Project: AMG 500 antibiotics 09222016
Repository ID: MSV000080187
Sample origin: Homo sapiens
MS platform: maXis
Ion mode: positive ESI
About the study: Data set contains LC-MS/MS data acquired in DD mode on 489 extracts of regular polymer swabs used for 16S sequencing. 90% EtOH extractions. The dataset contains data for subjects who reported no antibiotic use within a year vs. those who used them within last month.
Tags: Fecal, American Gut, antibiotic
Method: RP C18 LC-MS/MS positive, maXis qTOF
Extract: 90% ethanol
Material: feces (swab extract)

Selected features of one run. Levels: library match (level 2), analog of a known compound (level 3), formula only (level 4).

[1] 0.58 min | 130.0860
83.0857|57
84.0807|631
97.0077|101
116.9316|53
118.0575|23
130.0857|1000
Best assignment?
Ion C6H12NO2+, likely [M+H]+ of C6H11NO2; structure open. Class: Carboxylic acids and derivatives. Estimated probability 0.97.
Peak formulas, by exact mass: 130.0857 C6H12NO2+ (precursor); 84.0807 C5H10N+
Candidates for C6H11NO2 [M+H]+, with the chance of each: cycloleucine, NC1(C(=O)O)CCCC1: 36%; other: 64%

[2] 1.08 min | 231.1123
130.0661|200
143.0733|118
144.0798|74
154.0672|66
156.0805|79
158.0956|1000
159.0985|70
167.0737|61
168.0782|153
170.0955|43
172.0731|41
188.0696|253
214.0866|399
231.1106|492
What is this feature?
Neutral formula C13H14N2O2 ([M+H]+); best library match Tetrahydroharman-3-carboxylic acid, SMILES c12c([nH]c3ccccc13)C(C)NC(C(=O)O)C2. (Alkaloids and derivatives / Harmala alkaloids).
Peak formulas, by exact mass: 231.1106 C13H15N2O2+ (precursor); 214.0866 C13H12NO2+; 188.0696 C11H10NO2+; 170.0955 C12H12N+; 158.0956 C11H12N+; 156.0805 C11H10N+; 144.0798 C10H10N+; 143.0733 C10H9N+•

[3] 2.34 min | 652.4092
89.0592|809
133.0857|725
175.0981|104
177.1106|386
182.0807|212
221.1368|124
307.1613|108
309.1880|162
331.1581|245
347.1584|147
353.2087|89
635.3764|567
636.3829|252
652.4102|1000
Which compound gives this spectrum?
The ion is C28H62NO15+. Class: Organooxygen compounds. Estimated probability 1.00.
Peak formulas, by exact mass: 652.4102 C28H62NO15+ (precursor); 353.2087 C23H29O3+; 331.1581 C12H27O10+; 221.1368 C10H21O5+; 182.0807 C9H12NO3+; 175.0981 C11H13NO+•; 133.0857 C6H13O3+; 89.0592 C4H9O2+

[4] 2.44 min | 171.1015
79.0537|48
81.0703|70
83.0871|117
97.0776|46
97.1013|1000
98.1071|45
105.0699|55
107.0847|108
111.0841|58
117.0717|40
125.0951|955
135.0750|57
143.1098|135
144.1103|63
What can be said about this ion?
The ion is C9H15O3+. Estimated probability 1.00.
Peak formulas, by exact mass: 125.0951 C8H13O+; 107.0847 C8H11+; 105.0699 C8H9+; 97.1013 C7H13+; 81.0703 C6H9+; 79.0537 C6H7+
Candidates for C9H14O3 [M+H]+, with the chance of each: 3-butyl-3-methyloxolane-2,5-dione, CCCCC1(C)CC(=O)OC1=O: 6%; 4-butyloxane-2,6-dione, CCCCC1CC(=O)OC(=O)C1: 4%; other: 90%

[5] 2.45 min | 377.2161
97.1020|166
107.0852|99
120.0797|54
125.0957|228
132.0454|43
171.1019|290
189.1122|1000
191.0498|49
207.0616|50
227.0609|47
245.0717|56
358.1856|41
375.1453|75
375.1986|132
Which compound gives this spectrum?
The ion is C18H33O8+. Estimated probability 0.98.
Peak formulas, by exact mass: 189.1122 C9H17O4+; 171.1019 C9H15O3+; 125.0957 C8H13O+; 107.0852 C8H11+

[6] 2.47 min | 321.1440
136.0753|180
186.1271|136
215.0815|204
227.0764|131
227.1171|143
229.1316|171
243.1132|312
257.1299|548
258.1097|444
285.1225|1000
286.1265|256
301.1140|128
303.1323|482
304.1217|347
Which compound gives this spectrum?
The ion is C16H21N2O5+. Estimated probability 0.96.
Peak formulas, by exact mass: 303.1323 C16H19N2O4+; 285.1225 C16H17N2O3+; 243.1132 C14H15N2O2+; 227.1171 C14H15N2O+; 215.0815 C12H11N2O2+; 186.1271 C13H16N+; 136.0753 C8H10NO+

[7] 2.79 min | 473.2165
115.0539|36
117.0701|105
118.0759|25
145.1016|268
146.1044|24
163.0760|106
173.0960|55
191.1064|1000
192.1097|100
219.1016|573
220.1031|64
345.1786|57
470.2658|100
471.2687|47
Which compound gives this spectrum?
The ion is C26H33O8+. Class: Phenylpropanoic acids. Estimated probability 0.98.
Peak formulas, by exact mass: 219.1016 C13H15O3+; 191.1064 C12H15O2+; 173.0960 C12H13O+; 145.1016 C11H13+; 117.0701 C9H9+

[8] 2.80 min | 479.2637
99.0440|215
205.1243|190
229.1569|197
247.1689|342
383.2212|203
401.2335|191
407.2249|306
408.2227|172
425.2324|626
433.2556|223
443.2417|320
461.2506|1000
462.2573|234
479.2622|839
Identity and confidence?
The ion is C26H39O8+. Estimated probability 0.95.
Peak formulas, by exact mass: 479.2622 C26H39O8+ (precursor); 461.2506 C26H37O7+; 443.2417 C26H35O6+; 433.2556 C25H37O6+; 425.2324 C26H33O5+; 383.2212 C24H31O4+; 247.1689 C16H23O2+; 99.0440 C5H7O2+

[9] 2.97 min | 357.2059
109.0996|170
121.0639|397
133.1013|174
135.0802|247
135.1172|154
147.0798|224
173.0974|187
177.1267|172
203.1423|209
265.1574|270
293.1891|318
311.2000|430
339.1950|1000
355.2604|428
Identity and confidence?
Ion C22H29O4+, likely [M+H]+ of C22H28O4; structure open. Class: Steroids and steroid derivatives. Estimated probability 0.94.
Peak formulas, by exact mass: 339.1950 C22H27O3+; 311.2000 C21H27O2+; 293.1891 C21H25O+; 265.1574 C19H21O+; 203.1423 C14H19O+; 177.1267 C12H17O+; 147.0798 C10H11O+; 135.1172 C10H15+; 135.0802 C9H11O+; 133.1013 C10H13+; 121.0639 C8H9O+
Candidates for C22H28O4 [M+H]+, with the chance of each: CC(C(=O)O)C1CCC2C3CCC4=CC(=O)C=CC4(C)C3C(=O)CC12C: 8%; CC1CC2C3CCC4=CC(=O)C=CC4(C)C3CCC2(C)C1C(=O)C(=O)O: 5%; CC(C(=O)O)C1CCC2C3CCC4=CC(=O)C=CC4(C)C3CC(=O)C12C (in silico): 5%; CC1CC2C3CCC4=CC(=O)C=CC4(C)C34OC4CC2(C)C1C(=O)CO: 4%; other: 78%

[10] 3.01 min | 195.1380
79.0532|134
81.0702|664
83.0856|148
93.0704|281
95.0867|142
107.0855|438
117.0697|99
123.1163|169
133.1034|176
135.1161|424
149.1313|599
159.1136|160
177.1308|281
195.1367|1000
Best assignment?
The ion is C12H19O2+. Estimated probability 1.00.
Peak formulas, by exact mass: 195.1367 C12H19O2+ (precursor); 149.1313 C11H17+; 135.1161 C10H15+; 123.1163 C9H15+; 117.0697 C9H9+; 107.0855 C8H11+; 93.0704 C7H9+; 83.0856 C6H11+; 81.0702 C6H9+; 79.0532 C6H7+

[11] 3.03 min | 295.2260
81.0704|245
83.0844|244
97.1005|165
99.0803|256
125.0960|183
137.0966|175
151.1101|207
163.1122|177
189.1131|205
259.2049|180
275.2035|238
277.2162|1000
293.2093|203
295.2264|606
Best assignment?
The ion is C18H31O3+. Estimated probability 1.00.
Peak formulas, by exact mass: 295.2264 C18H31O3+ (precursor); 277.2162 C18H29O2+; 259.2049 C18H27O+; 163.1122 C11H15O+; 137.0966 C9H13O+; 125.0960 C8H13O+; 99.0803 C6H11O+; 97.1005 C7H13+; 83.0844 C6H11+; 81.0704 C6H9+

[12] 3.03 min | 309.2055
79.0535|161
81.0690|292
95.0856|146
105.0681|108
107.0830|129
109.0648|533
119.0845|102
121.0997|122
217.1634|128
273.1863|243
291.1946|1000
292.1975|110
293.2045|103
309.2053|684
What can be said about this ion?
The ion is C18H29O4+. Another ion of the same compound would help confirm this. Estimated probability 0.94.
Peak formulas, by exact mass: 309.2053 C18H29O4+ (precursor); 291.1946 C18H27O3+; 119.0845 C9H11+; 109.0648 C7H9O+; 95.0856 C7H11+; 81.0690 C6H9+; 79.0535 C6H7+

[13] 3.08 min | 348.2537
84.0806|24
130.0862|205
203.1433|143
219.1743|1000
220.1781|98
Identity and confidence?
Tentative composition C21H34NO3+. Estimated probability 0.54.
Peak formulas, by exact mass: 219.1743 C15H23O+; 203.1433 C14H19O+; 130.0862 C6H12NO2+

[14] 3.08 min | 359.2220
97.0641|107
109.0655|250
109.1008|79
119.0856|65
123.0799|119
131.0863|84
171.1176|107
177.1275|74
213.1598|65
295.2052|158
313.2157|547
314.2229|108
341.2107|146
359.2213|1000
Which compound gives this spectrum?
Ion C22H31O4+, likely [M+H]+ of C22H30O4; structure open. Class: Steroids and steroid derivatives. Estimated probability 0.94.
Peak formulas, by exact mass: 359.2213 C22H31O4+ (precursor); 341.2107 C22H29O3+; 314.2229 C21H30O2+•; 313.2157 C21H29O2+; 295.2052 C21H27O+; 177.1275 C12H17O+; 123.0799 C8H11O+; 119.0856 C9H11+; 109.1008 C8H13+; 109.0655 C7H9O+; 97.0641 C6H9O+
Candidates for C22H30O4 [M+H]+, with the chance of each: CC(=O)C1(OC=O)CCC2C3CCC4=CC(=O)CCC4(C)C3CCC21C: 4%; CC1CC2C3CCC4=CC(=O)CCC4(C)C3CCC2(C)C1C(=O)C(=O)O: 4%; 3-hydroxy-9-oxo-9,10-seco-23,24-bisnor-1,3,5-cholatrienoate, Cc1ccc(O)cc1CCC1C(=O)CCC2(C)C(C(C)C(=O)O)CCC12: 3%; CC(C(=O)O)C1CCC2C3CCC4=CC(=O)CCC4(C)C3CC(=O)C12C (in silico): 3%; other: 86%

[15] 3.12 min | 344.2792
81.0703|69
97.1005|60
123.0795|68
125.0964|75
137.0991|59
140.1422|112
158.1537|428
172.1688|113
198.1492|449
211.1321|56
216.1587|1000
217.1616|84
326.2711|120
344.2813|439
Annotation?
The ion is C19H38NO4+. Estimated probability 0.98.
Peak formulas, by exact mass: 344.2813 C19H38NO4+ (precursor); 216.1587 C11H22NO3+; 198.1492 C11H20NO2+; 172.1688 C10H22NO+; 158.1537 C9H20NO+; 140.1422 C9H18N+; 125.0964 C8H13O+; 123.0795 C8H11O+; 97.1005 C7H13+; 81.0703 C6H9+

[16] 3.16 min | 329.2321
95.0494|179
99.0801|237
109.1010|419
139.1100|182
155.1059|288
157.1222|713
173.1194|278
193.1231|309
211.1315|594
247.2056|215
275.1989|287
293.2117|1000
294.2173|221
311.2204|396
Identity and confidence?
Ion C18H33O5+, likely [M+H]+ of C18H32O5; structure open. Estimated probability 0.84.
Peak formulas, by exact mass: 311.2204 C18H31O4+; 293.2117 C18H29O3+; 275.1989 C18H27O2+; 247.2056 C17H27O+; 211.1315 C12H19O3+; 157.1222 C9H17O2+; 155.1059 C9H15O2+; 109.1010 C8H13+; 99.0801 C6H11O+; 95.0494 C6H7O+

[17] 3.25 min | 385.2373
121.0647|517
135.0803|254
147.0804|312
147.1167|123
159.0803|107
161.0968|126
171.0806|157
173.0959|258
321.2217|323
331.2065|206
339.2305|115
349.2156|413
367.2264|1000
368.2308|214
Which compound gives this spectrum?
Ion C24H33O4+, likely [M+H]+ of C24H32O4; structure open. Estimated probability 0.95.
Peak formulas, by exact mass: 367.2264 C24H31O3+; 349.2156 C24H29O2+; 339.2305 C23H31O2+; 321.2217 C23H29O+; 173.0959 C12H13O+; 171.0806 C12H11O+; 159.0803 C11H11O+; 147.1167 C11H15+; 147.0804 C10H11O+; 135.0803 C9H11O+; 121.0647 C8H9O+
Candidates for C24H32O4 [M+H]+, with the chance of each: CC(CCC(=O)O)C1CCC2C3CCC4=CC(=O)C=CC4(C)C3CC(=O)C12C: 29%; CC12C=CC(=O)C=C1CCC1C2CCC2(C)C1C1CCC1C2(O)CCC(=O)O: 7%; other: 64%

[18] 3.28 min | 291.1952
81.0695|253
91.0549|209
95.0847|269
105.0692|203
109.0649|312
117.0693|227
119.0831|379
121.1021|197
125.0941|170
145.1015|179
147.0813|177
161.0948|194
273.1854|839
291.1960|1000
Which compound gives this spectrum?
The ion is C18H27O3+. Estimated probability 1.00.
Peak formulas, by exact mass: 291.1960 C18H27O3+ (precursor); 273.1854 C18H25O2+; 161.0948 C11H13O+; 145.1015 C11H13+; 117.0693 C9H9+; 109.0649 C7H9O+; 105.0692 C8H9+; 95.0847 C7H11+; 91.0549 C7H7+; 81.0695 C6H9+

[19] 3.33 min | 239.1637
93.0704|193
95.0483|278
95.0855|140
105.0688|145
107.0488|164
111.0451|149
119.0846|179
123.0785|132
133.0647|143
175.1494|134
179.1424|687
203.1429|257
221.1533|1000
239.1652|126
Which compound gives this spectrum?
The ion is C14H23O3+. Estimated probability 1.00.
Peak formulas, by exact mass: 239.1652 C14H23O3+ (precursor); 221.1533 C14H21O2+; 203.1429 C14H19O+; 179.1424 C12H19O+; 119.0846 C9H11+; 107.0488 C7H7O+; 105.0688 C8H9+; 95.0855 C7H11+; 95.0483 C6H7O+; 93.0704 C7H9+

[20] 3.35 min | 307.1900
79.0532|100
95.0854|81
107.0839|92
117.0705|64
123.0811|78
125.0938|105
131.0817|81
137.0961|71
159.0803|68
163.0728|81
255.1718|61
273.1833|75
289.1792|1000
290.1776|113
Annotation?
The ion is C18H27O4+. Estimated probability 0.99.
Peak formulas, by exact mass: 289.1792 C18H25O3+; 159.0803 C11H11O+; 137.0961 C9H13O+; 123.0811 C8H11O+; 117.0705 C9H9+; 95.0854 C7H11+; 79.0532 C6H7+

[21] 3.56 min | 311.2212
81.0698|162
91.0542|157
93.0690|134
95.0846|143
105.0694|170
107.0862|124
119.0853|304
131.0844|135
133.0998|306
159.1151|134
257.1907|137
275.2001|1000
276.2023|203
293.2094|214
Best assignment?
The ion is C18H31O4+. Class: Fatty Acyls. Estimated probability 1.00.
Peak formulas, by exact mass: 293.2094 C18H29O3+; 275.2001 C18H27O2+; 131.0844 C10H11+; 119.0853 C9H11+; 107.0862 C8H11+; 105.0694 C8H9+; 95.0846 C7H11+; 93.0690 C7H9+; 91.0542 C7H7+; 81.0698 C6H9+

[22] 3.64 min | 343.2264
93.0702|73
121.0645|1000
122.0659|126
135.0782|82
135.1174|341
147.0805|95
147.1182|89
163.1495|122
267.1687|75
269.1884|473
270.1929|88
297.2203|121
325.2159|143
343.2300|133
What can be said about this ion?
Ion C22H31O3+, likely [M+H]+ of C22H30O3; structure open. Class: Steroids and steroid derivatives. Estimated probability 0.97.
Peak formulas, by exact mass: 343.2300 C22H31O3+ (precursor); 325.2159 C22H29O2+; 297.2203 C21H29O+; 269.1884 C19H25O+; 147.0805 C10H11O+; 135.1174 C10H15+; 121.0645 C8H9O+; 93.0702 C7H9+
Candidates for C22H30O3 [M+H]+, with the chance of each: 3-oxo-23,24-bisnorchola-1,4-dien-22-oate, CC(C(=O)O)C1CCC2C3CCC4=CC(=O)C=CC4(C)C3CCC12C: 34%; other: 66%

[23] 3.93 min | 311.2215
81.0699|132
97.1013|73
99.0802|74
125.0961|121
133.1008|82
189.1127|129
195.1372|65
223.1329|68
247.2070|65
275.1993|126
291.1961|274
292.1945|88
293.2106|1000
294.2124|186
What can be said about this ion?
The ion is C18H31O4+. Estimated probability 0.99.
Peak formulas, by exact mass: 293.2106 C18H29O3+; 275.1993 C18H27O2+; 223.1329 C13H19O3+; 195.1372 C12H19O2+; 133.1008 C10H13+; 125.0961 C8H13O+; 99.0802 C6H11O+; 97.1013 C7H13+; 81.0699 C6H9+

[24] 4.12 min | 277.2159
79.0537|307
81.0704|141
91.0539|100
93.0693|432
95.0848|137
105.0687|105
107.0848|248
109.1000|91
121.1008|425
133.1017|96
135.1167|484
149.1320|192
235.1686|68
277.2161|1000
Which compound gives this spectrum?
The ion is C18H29O2+. Estimated probability 1.00.
Peak formulas, by exact mass: 277.2161 C18H29O2+ (precursor); 235.1686 C15H23O2+; 149.1320 C11H17+; 135.1167 C10H15+; 133.1017 C10H13+; 121.1008 C9H13+; 109.1000 C8H13+; 107.0848 C8H11+; 105.0687 C8H9+; 95.0848 C7H11+; 93.0693 C7H9+; 91.0539 C7H7+; 81.0704 C6H9+; 79.0537 C6H7+

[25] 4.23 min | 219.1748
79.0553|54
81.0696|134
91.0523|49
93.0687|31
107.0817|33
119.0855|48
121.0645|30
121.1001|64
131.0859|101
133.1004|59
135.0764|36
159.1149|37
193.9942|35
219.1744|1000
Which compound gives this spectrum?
The ion is C15H23O+. Estimated probability 1.00.
Peak formulas, by exact mass: 219.1744 C15H23O+ (precursor); 133.1004 C10H13+; 131.0859 C10H11+; 121.1001 C9H13+; 121.0645 C8H9O+; 119.0855 C9H11+; 93.0687 C7H9+; 81.0696 C6H9+
Candidates for C15H22O [M+H]+, with the chance of each: Nootkatone, C=C(C)C1CCC2=CC(=O)CC(C)C2(C)C1: 7%; Rotundone, C=C(C)C1CCC(C)C2=C(C1)C(C)CC2=O: 5%; CC1(C)CCCC2(C)c3occc3CCC12: 4%; other: 84%

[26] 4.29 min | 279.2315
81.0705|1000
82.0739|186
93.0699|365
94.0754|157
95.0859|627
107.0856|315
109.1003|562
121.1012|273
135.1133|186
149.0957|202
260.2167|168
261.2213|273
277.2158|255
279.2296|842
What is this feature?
The ion is C18H31O2+. Estimated probability 1.00.
Peak formulas, by exact mass: 279.2296 C18H31O2+ (precursor); 261.2213 C18H29O+; 149.0957 C10H13O+; 121.1012 C9H13+; 109.1003 C8H13+; 107.0856 C8H11+; 95.0859 C7H11+; 93.0699 C7H9+; 81.0705 C6H9+

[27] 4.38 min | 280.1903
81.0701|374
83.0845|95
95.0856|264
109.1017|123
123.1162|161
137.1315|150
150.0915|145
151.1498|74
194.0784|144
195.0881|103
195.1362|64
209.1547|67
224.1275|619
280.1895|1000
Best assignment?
The ion is C16H26NO3+. Estimated probability 0.99.
Peak formulas, by exact mass: 280.1895 C16H26NO3+ (precursor); 224.1275 C12H18NO3+; 195.0881 C10H13NO3+•; 150.0915 C9H12NO+; 137.1315 C10H17+; 123.1162 C9H15+; 109.1017 C8H13+; 95.0856 C7H11+; 83.0845 C6H11+; 81.0701 C6H9+

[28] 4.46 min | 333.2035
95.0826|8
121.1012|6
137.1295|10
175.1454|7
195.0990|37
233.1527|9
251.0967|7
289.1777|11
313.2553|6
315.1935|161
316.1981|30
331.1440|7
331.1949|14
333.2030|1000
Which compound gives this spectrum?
Ion C18H30NaO4+, likely [M+Na]+ of C18H30O4; structure open. Estimated probability 0.92.
Peak formulas, by exact mass: 333.2030 C18H30NaO4+ (precursor); 315.1935 C18H28NaO3+; 289.1777 C16H26NaO3+; 233.1527 C15H21O2+; 195.0990 C9H16NaO3+

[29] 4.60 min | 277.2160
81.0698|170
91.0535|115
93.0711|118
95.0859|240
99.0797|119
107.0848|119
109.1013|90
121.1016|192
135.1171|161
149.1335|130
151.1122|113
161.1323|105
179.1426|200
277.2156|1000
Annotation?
The ion is C18H29O2+. Estimated probability 1.00.
Peak formulas, by exact mass: 277.2156 C18H29O2+ (precursor); 179.1426 C12H19O+; 161.1323 C12H17+; 151.1122 C10H15O+; 135.1171 C10H15+; 121.1016 C9H13+; 109.1013 C8H13+; 107.0848 C8H11+; 99.0797 C6H11O+; 95.0859 C7H11+; 91.0535 C7H7+; 81.0698 C6H9+

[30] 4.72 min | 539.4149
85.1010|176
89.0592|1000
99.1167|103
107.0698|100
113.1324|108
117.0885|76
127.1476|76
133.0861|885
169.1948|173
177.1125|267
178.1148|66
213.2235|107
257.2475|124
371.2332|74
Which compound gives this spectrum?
Ion C28H59O9+, likely [M+H]+ of C28H58O9; structure open. Class: Organooxygen compounds. Estimated probability 0.94.
Peak formulas, by exact mass: 257.2475 C16H33O2+; 177.1125 C8H17O4+; 169.1948 C12H25+; 133.0861 C6H13O3+; 127.1476 C9H19+; 113.1324 C8H17+; 107.0698 C4H11O3+; 99.1167 C7H15+; 89.0592 C4H9O2+; 85.1010 C6H13+
Candidates for C28H58O9 [M+H]+, with the chance of each: Octaethylene glycol monododecyl ether, CCCCCCCCCCCCOCCOCCOCCOCCOCCOCCOCCOCCO: 50%; other: 50%

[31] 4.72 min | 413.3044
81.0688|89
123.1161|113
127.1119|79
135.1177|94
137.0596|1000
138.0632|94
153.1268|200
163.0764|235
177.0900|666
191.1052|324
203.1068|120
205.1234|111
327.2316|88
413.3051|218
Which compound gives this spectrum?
The ion is C27H41O3+. Class: Prenol lipids. Estimated probability 1.00.
Peak formulas, by exact mass: 413.3051 C27H41O3+ (precursor); 327.2316 C22H31O2+; 203.1068 C13H15O2+; 177.0900 C11H13O2+; 153.1268 C10H17O+; 137.0596 C8H9O2+; 127.1119 C8H15O+; 123.1161 C9H15+; 81.0688 C6H9+
Candidates for C27H40O3 [M+H]+, with the chance of each: CC(=CCCC1(C)CCc2cc(O)cc(C)c2O1)CCC=C(C)CCC(=O)C(C)C: 18%; CC(=CCCC1(C)CCc2cc(O)cc(C)c2O1)CCCC(C)C(=O)C=CC(C)C: 9%; CC(C)=CC(O)CC(C)=CCCC(C)=CCCC1(C)CCc2cc(O)cc(C)c2O1: 6%; CC(=CCCC1(C)CCc2cc(O)cc(C)c2O1)CCC=C(C)CCC1OC1(C)C: 5%; CC(=CCCC(C)=CCCC(C)=CCCC1(C)CCc2cc(O)cc(C)c2O1)CO: 3%; other: 59%

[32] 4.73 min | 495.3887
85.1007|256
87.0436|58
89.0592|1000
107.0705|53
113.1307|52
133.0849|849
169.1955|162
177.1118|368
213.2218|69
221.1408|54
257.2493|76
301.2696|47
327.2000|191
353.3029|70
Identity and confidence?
Ion C26H55O8+, likely [M+H]+ of C26H54O8; structure open. Class: Organooxygen compounds. Estimated probability 0.96.
Peak formulas, by exact mass: 327.2000 C14H31O8+; 177.1118 C8H17O4+; 169.1955 C12H25+; 133.0849 C6H13O3+; 107.0705 C4H11O3+; 89.0592 C4H9O2+; 87.0436 C4H7O2+; 85.1007 C6H13+
Candidates for C26H54O8 [M+H]+, with the chance of each: Dodecylheptaglycol, CCCCCCCCCCCCOCCOCCOCCOCCOCCOCCOCCO: 49%; other: 51%

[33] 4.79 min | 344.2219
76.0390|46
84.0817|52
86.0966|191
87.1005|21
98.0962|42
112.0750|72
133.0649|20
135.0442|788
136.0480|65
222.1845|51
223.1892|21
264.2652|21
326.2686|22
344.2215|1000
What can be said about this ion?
Tentative: Piperolein B (C21H29NO3, [M+H]+), O=C(CCCCCCC=Cc1ccc2c(c1)OCO2)N1CCCCC1, or a close isomer. (Organoheterocyclic compounds / Benzodioxoles).
Peak formulas, by exact mass: 344.2215 C21H30NO3+ (precursor); 222.1845 C14H24NO+; 135.0442 C8H7O2+; 133.0649 C9H9O+; 112.0750 C6H10NO+; 98.0962 C6H12N+; 86.0966 C5H12N+
